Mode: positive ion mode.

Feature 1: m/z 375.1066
103.053 10 [C8H7+]; 119.046 9; 121.065 11 [C8H9O+]; 151.001 14; 169.012 28 [C7H5O5+]; 178.999 11; 197.008 100 [C8H5O6+]; 227.056 19 [C10H11O6+]; 327.049 23 [C17H11O7+]; 345.060 78 [C17H13O8+]
Level 3: C19H18O8 | [M+H]+ | skullcapflavone II or isomer | O(C)c1c(OC)c(OC)c(O)c2c(=O)cc(-c3c(O)cccc3OC)oc12. Belongs to Phenylpropanoids and polyketides > Flavonoids. Eluted at 8.5 min.

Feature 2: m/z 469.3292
105.069 100 [C8H9+]; 107.085 91 [C8H11+]; 109.101 56 [C8H13+]; 119.084 80 [C9H11+]; 123.079 42 [C8H11O+]; 123.116 39 [C9H15+]; 133.101 42; 145.102 87 [C11H13+]; 159.115 58 [C12H15+]; 161.130 48
Best ion formula, uncertain: C30H45O4+. Confidence 0.87. Eluted at 8.4 min.

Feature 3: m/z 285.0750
105.070 16; 112.014 22; 140.061 17; 141.067 15; 144.056 34; 168.056 30; 179.047 38 [C13H7O+]; 196.052 23; 241.049 26 [C14H9O4+]; 270.051 100
[M+H]+ of C16H12O5. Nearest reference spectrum wogonin, O(C)c1c(O)cc(O)c2c(=O)cc(-c3ccccc3)oc12; the fit is partial, so an isomer is as likely. Eluted at 8.3 min.

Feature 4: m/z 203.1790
103.054 18 [C8H7+]; 105.070 100 [C8H9+]; 107.085 37 [C8H11+]; 116.063 15; 117.070 16 [C9H9+]; 119.085 81 [C9H11+]; 130.075 17; 133.101 27; 145.102 15; 146.111 5
Composition C15H23+; not identified further. Confidence 1.00. Eluted at 7.9 min.

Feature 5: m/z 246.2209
105.070 6 [C8H9+]; 119.073 15; 132.080 4; 146.095 19 [C10H12N+]; 147.104 100; 160.111 40 [C11H14N+]; 161.121 5; 174.126 9 [C12H16N+]; 218.190 6 [C15H24N+]; 246.221 18 [precursor]
C17H28N+; most likely C17H27N as [M+H]+. No structure assigned. Class: Pyridines and derivatives. Confidence 0.99. Eluted at 8.6 min.
Candidates for C17H27N [M+H]+, with the chance of each: CCCCCCCCc1ccc2c(n1)CCCC2 (in silico) 0.09 | 1-octyl-5,6,7,8-tetrahydroisoquinoline, CCCCCCCCc1nccc2c1CCCC2 0.08 | other 0.83

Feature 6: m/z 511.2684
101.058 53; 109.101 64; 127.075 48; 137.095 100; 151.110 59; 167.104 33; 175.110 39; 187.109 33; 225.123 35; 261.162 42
No annotation. Eluted at 8.6 min.

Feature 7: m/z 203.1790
105.069 100 [C8H9+]; 107.085 23 [C8H11+]; 115.052 14; 115.965 25; 117.072 21; 128.045 15; 128.062 9; 144.056 16; 145.102 14 [C11H13+]; 159.114 8
Composition C15H23+; not identified further. Confidence 0.95. Eluted at 8.0 min.

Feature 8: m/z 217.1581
103.053 41 [C8H7+]; 105.070 100 [C8H9+]; 115.052 34 [C9H7+]; 117.070 18 [C9H9+]; 119.084 19 [C9H11+]; 128.061 25; 129.068 14 [C10H9+]; 130.077 12; 131.084 25 [C10H11+]; 141.069 17
Composition C15H21O+; not identified further. Confidence 1.00. Eluted at 8.3 min.

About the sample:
Source: Oldenlandia diffusa
Acquired on: 6545 Q-TOF LC/MS
Preparation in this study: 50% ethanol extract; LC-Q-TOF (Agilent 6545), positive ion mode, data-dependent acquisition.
Sample: material: herbal medicine (traditional Chinese medicine) extract; extract: 50% ethanol
Dataset: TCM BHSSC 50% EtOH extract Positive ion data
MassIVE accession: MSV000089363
